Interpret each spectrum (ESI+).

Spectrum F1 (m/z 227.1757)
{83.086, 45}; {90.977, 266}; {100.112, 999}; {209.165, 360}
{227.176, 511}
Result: The ion is C12H23N2O2+. Eluted at 6.6 min.
Annotated peaks: 83.086 C6H11+; 100.112 C6H14N+; 209.165 C12H21N2O+ loss of H2O; 227.176 C12H23N2O2+ (precursor)

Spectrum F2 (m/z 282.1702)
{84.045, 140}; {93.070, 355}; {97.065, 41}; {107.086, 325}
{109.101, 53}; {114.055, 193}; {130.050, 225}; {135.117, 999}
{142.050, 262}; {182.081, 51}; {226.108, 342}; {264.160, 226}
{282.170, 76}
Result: The ion is C15H24NO4+. Eluted at 6.6 min.
Annotated peaks: 84.045 C4H6NO+; 93.070 C7H9+; 97.065 C6H9O+; 107.086 C8H11+; 109.101 C8H13+; 114.055 C5H8NO2+; 135.117 C10H15+; 182.081 C9H12NO3+; 226.108 C11H16NO4+ loss of C4H8; 264.160 C15H22NO3+ loss of H2O; 282.170 C15H24NO4+ (precursor)

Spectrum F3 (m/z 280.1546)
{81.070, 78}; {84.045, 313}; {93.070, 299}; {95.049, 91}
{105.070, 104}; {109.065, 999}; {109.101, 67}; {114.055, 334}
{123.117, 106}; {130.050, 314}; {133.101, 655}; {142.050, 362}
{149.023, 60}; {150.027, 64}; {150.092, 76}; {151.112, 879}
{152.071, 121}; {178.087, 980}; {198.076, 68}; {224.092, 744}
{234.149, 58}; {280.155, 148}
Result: The ion is C15H22NO4+. Eluted at 6.7 min.
Annotated peaks: 81.070 C6H9+; 84.045 C4H6NO+; 93.070 C7H9+; 95.049 C6H7O+; 105.070 C8H9+; 109.065 C7H9O+; 109.101 C8H13+; 114.055 C5H8NO2+; 123.117 C9H15+; 133.101 C10H13+; 149.023 C8H5O3+; 150.092 C9H12NO+; 151.112 C10H15O+; 152.071 C8H10NO2+; 178.087 C10H12NO2+; 198.076 C9H12NO4+ loss of C6H10; 224.092 C11H14NO4+ loss of C4H8; 234.149 C14H20NO2+ loss of CH2O2; 280.155 C15H22NO4+ (precursor)

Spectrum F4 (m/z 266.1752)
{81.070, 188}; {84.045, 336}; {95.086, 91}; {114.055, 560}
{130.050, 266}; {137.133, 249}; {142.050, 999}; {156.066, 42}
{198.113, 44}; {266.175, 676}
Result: The ion is C15H24NO3+. Eluted at 6.7 min.
Annotated peaks: 81.070 C6H9+; 84.045 C4H6NO+; 95.086 C7H11+; 114.055 C5H8NO2+; 137.133 C10H17+; 156.066 C7H10NO3+; 198.113 C10H16NO3+ loss of C5H8; 266.175 C15H24NO3+ (precursor)

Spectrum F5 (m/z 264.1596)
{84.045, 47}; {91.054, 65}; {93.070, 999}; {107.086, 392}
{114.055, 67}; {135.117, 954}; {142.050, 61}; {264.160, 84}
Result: The ion is C15H22NO3+. Eluted at 6.7 min.
Annotated peaks: 84.045 C4H6NO+; 91.054 C7H7+; 93.070 C7H9+; 107.086 C8H11+; 114.055 C5H8NO2+; 135.117 C10H15+; 264.160 C15H22NO3+ (precursor)

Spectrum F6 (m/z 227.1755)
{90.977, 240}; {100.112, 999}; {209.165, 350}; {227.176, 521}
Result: The ion is C12H23N2O2+. Eluted at 6.7 min.
Annotated peaks: 100.112 C6H14N+; 209.165 C12H21N2O+ loss of H2O; 227.176 C12H23N2O2+ (precursor)

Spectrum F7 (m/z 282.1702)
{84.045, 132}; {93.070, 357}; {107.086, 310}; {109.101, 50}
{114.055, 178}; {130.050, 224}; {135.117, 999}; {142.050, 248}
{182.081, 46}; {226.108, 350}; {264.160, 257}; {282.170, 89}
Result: The ion is C15H24NO4+. Eluted at 6.7 min.
Annotated peaks: 84.045 C4H6NO+; 93.070 C7H9+; 107.086 C8H11+; 109.101 C8H13+; 114.055 C5H8NO2+; 135.117 C10H15+; 182.081 C9H12NO3+; 226.108 C11H16NO4+ loss of C4H8; 264.160 C15H22NO3+ loss of H2O; 282.170 C15H24NO4+ (precursor)

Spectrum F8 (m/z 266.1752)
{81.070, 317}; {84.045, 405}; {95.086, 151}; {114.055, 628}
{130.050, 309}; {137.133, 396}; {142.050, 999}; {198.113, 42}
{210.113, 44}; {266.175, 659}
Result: The ion is C15H24NO3+. Eluted at 6.8 min.
Annotated peaks: 81.070 C6H9+; 84.045 C4H6NO+; 95.086 C7H11+; 114.055 C5H8NO2+; 137.133 C10H17+; 198.113 C10H16NO3+ loss of C5H8; 210.113 C11H16NO3+ loss of C4H8; 266.175 C15H24NO3+ (precursor)

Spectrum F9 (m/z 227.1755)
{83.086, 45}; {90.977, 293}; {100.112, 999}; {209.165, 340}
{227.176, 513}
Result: The ion is C12H23N2O2+. Eluted at 6.8 min.
Annotated peaks: 83.086 C6H11+; 100.112 C6H14N+; 209.165 C12H21N2O+ loss of H2O; 227.176 C12H23N2O2+ (precursor)

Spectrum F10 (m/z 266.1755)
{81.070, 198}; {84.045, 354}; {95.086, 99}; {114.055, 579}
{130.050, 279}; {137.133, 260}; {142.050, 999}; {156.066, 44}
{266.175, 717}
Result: The ion is C15H24NO3+. Eluted at 6.9 min.
Annotated peaks: 81.070 C6H9+; 84.045 C4H6NO+; 95.086 C7H11+; 114.055 C5H8NO2+; 137.133 C10H17+; 156.066 C7H10NO3+; 266.175 C15H24NO3+ (precursor)

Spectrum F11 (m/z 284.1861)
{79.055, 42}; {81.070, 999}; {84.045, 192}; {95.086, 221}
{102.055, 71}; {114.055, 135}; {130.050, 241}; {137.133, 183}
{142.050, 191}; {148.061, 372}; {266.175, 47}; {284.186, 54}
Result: Level 2: N-geranyl-L-glutamic acid | C15H25NO4 | [M+H]+ | CC(C)=CCCC(C)=CCNC(CCC(=O)O)C(=O)O. Compound class: Carboxylic acids and derivatives. Eluted at 6.9 min.
Annotated peaks: 79.055 C6H7+; 81.070 C6H9+; 84.045 C4H6NO+; 95.086 C7H11+; 102.055 C4H8NO2+; 114.055 C5H8NO2+; 137.133 C10H17+ (*CC=C(C)CCC=C(C)C); 148.061 C5H10NO4+ (*NC(CCC(=O)O)C(=O)O); 284.186 C15H26NO4+ (precursor)

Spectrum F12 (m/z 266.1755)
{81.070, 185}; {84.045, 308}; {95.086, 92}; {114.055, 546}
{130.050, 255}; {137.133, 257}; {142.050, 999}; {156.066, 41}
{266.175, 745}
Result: The ion is C15H24NO3+. Eluted at 7.0 min.
Annotated peaks: 81.070 C6H9+; 84.045 C4H6NO+; 95.086 C7H11+; 114.055 C5H8NO2+; 137.133 C10H17+; 156.066 C7H10NO3+; 266.175 C15H24NO3+ (precursor)

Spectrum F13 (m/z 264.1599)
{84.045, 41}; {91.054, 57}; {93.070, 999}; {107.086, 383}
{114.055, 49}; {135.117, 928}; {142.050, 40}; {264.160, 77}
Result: The ion is C15H22NO3+. Eluted at 7.0 min.
Annotated peaks: 84.045 C4H6NO+; 91.054 C7H7+; 93.070 C7H9+; 107.086 C8H11+; 114.055 C5H8NO2+; 135.117 C10H15+; 264.160 C15H22NO3+ (precursor)

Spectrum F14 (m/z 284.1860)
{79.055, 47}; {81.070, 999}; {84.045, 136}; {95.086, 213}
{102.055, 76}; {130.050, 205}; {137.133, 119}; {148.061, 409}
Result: Level 2: N-geranyl-L-glutamic acid | C15H26NO4 | [M]+ | OC(=O)CCC([NH2+]CC=C(C)CCC=C(C)C)C(=O)O. Compound class: Carboxylic acids and derivatives. Eluted at 7.0 min.
Annotated peaks: 79.055 C6H7+; 81.070 C6H9+; 84.045 C4H6NO+; 95.086 C7H11+; 102.055 C4H8NO2+; 137.133 C10H17+ (*CC=C(C)CCC=C(C)C); 148.061 C5H10NO4+

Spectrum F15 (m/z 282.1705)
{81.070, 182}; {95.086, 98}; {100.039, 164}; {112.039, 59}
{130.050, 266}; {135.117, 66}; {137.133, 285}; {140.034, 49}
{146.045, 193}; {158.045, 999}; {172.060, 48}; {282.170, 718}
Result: Likely formula C15H23NO4 ([M+H]+, ion C15H24NO4+). Eluted at 7.1 min.
Annotated peaks: 81.070 C6H9+; 95.086 C7H11+; 100.039 C4H6NO2+; 112.039 C5H6NO2+; 135.117 C10H15+; 137.133 C10H17+; 140.034 C6H6NO3+; 146.045 C5H8NO4+; 158.045 C6H8NO4+; 172.060 C7H10NO4+; 282.170 C15H24NO4+ (precursor)

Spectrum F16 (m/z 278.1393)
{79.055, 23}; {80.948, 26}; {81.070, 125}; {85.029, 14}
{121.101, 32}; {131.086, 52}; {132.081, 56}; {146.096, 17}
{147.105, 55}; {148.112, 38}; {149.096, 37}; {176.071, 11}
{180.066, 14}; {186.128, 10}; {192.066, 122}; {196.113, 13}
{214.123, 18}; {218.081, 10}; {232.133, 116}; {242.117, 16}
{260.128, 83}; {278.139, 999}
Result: The ion is C15H20NO4+. Eluted at 7.1 min.
Annotated peaks: 79.055 C6H7+; 81.070 C6H9+; 85.029 C4H5O2+; 121.101 C9H13+; 131.086 C10H11+; 132.081 C9H10N+; 146.096 C10H12N+; 147.105 C10H13N+•; 148.112 C10H14N+; 149.096 C10H13O+; 176.071 C10H10NO2+; 180.066 C9H10NO3+ loss of C6H10O; 186.128 C13H16N+ loss of C2H4O4; 192.066 C10H10NO3+ loss of C5H10O; 196.113 C14H14N+ loss of CH6O4; 214.123 C14H16NO+ loss of CH2O2 + H2O; 218.081 C12H12NO3+ loss of C3H8O; 232.133 C14H18NO2+ loss of CH2O2; 242.117 C15H16NO2+ loss of 2 H2O; 260.128 C15H18NO3+ loss of H2O; 278.139 C15H20NO4+ (precursor)

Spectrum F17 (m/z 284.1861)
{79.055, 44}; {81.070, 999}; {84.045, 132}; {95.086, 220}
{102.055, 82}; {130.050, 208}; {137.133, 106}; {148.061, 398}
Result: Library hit: N-geranyl-L-glutamic acid; C15H26NO4; [M]+; CC(C)=CCCC(C)=CC[NH2+]C(CCC(=O)O)C(=O)O. Class: Carboxylic acids and derivatives. Eluted at 7.1 min.
Annotated peaks: 79.055 C6H7+; 81.070 C6H9+; 84.045 C4H6NO+; 95.086 C7H11+; 102.055 C4H8NO2+; 137.133 C10H17+ (*CC=C(C)CCC=C(C)C); 148.061 C5H10NO4+

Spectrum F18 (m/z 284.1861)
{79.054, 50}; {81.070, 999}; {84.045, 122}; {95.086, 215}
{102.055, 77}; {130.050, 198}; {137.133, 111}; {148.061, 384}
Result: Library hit: N-geranyl-L-glutamic acid; C15H26NO4; [M]+; CC(C)=CCCC(C)=CC[NH2+]C(CCC(=O)O)C(=O)O. Class: Organic acids and derivatives > Carboxylic acids and derivatives. Eluted at 7.2 min.
Annotated peaks: 79.054 C6H7+; 81.070 C6H9+; 84.045 C4H6NO+; 95.086 C7H11+; 102.055 C4H8NO2+; 137.133 C10H17+ (*CC=C(C)CCC=C(C)C); 148.061 C5H10NO4+

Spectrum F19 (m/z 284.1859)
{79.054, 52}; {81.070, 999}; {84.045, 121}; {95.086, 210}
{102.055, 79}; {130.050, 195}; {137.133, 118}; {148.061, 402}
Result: C15H26NO4, seen as [M]+. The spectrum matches N-geranyl-L-glutamic acid, CC(C)=CCCC(C)=CC[NH2+]C(CCC(=O)O)C(=O)O (MSI level 2). Compound class: Organic acids and derivatives > Carboxylic acids and derivatives. Eluted at 7.3 min.
Annotated peaks: 79.054 C6H7+; 81.070 C6H9+; 84.045 C4H6NO+; 95.086 C7H11+; 102.055 C4H8NO2+; 137.133 C10H17+ (*CC=C(C)CCC=C(C)C); 148.061 C5H10NO4+

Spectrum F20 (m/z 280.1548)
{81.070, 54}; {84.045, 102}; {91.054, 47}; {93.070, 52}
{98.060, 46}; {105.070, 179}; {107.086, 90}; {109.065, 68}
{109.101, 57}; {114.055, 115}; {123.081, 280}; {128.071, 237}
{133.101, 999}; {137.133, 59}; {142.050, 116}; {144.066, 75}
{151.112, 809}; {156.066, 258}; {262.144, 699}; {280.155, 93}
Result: The ion is C15H22NO4+. Eluted at 7.3 min.
Annotated peaks: 81.070 C6H9+; 84.045 C4H6NO+; 91.054 C7H7+; 93.070 C7H9+; 98.060 C5H8NO+; 105.070 C8H9+; 107.086 C8H11+; 109.065 C7H9O+; 109.101 C8H13+; 114.055 C5H8NO2+; 123.081 C8H11O+; 128.071 C6H10NO2+; 133.101 C10H13+; 137.133 C10H17+; 144.066 C6H10NO3+; 151.112 C10H15O+; 156.066 C7H10NO3+; 262.144 C15H20NO3+ loss of H2O; 280.155 C15H22NO4+ (precursor)

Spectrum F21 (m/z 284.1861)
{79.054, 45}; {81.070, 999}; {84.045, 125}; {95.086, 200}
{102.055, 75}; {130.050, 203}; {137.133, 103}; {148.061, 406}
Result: [M]+, C15H26NO4, CC(C)=CCCC(C)=CC[NH2+]C(CCC(=O)O)C(=O)O, N-geranyl-L-glutamic acid [level 2]. Compound class: Organic acids and derivatives / Carboxylic acids and derivatives. Eluted at 7.4 min.
Annotated peaks: 79.054 C6H7+; 81.070 C6H9+; 84.045 C4H6NO+; 95.086 C7H11+; 102.055 C4H8NO2+; 137.133 C10H17+ (*CC=C(C)CCC=C(C)C); 148.061 C5H10NO4+

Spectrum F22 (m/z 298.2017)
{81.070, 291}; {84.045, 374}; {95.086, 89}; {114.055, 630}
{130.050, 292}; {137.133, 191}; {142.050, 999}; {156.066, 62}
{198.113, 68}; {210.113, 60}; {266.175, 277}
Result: Likely formula C16H27NO4 ([M+H]+, ion C16H28NO4+). Class: Carboxylic acids and derivatives. Eluted at 7.4 min.
Annotated peaks: 81.070 C6H9+; 84.045 C4H6NO+; 95.086 C7H11+; 114.055 C5H8NO2+; 137.133 C10H17+; 156.066 C7H10NO3+; 198.113 C10H16NO3+; 210.113 C11H16NO3+ loss of C5H12O; 266.175 C15H24NO3+ loss of CH4O
Chance of each structure for C16H27NO4 [M+H]+: COC(=O)CCC(NCC=C(C)CCC=C(C)C)C(=O)O (in silico) 14%; not listed 86%

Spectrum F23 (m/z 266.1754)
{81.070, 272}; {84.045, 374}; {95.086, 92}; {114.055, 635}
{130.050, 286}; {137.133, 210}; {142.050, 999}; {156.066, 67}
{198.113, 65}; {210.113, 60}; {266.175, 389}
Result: The ion is C15H24NO3+. Co-elutes with F22, which gives this ion as a fragment: possibly formed in the source. Eluted at 7.4 min.
Annotated peaks: 81.070 C6H9+; 84.045 C4H6NO+; 95.086 C7H11+; 114.055 C5H8NO2+; 137.133 C10H17+; 156.066 C7H10NO3+; 198.113 C10H16NO3+ loss of C5H8; 210.113 C11H16NO3+ loss of C4H8; 266.175 C15H24NO3+ (precursor)

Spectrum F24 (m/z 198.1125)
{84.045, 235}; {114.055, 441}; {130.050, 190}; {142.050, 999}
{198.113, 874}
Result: The ion is C10H16NO3+. Class: Carboxylic acids and derivatives. May be an in-source fragment. Eluted at 7.4 min.
Annotated peaks: 84.045 C4H6NO+; 114.055 C5H8NO2+ loss of C5H8O; 198.113 C10H16NO3+ (precursor)

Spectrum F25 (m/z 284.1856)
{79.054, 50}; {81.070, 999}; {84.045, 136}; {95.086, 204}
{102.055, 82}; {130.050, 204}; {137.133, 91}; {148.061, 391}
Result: N-geranyl-L-glutamic acid, C15H26NO4, [M]+, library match (level 2). SMILES CC(C)=CCCC(C)=CC[NH2+]C(CCC(=O)O)C(=O)O. Belongs to Organic acids and derivatives > Carboxylic acids and derivatives. Eluted at 7.5 min.
Annotated peaks: 79.054 C6H7+; 81.070 C6H9+; 84.045 C4H6NO+; 95.086 C7H11+; 102.055 C4H8NO2+; 137.133 C10H17+ (*CC=C(C)CCC=C(C)C); 148.061 C5H10NO4+

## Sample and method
MS platform: Q Exactive
This injection: material: L-NGG; run type: standard; method: Q Exactive LC-MS
Title: 220420 PlumesBlooms EnvMetabOrbi
Accession: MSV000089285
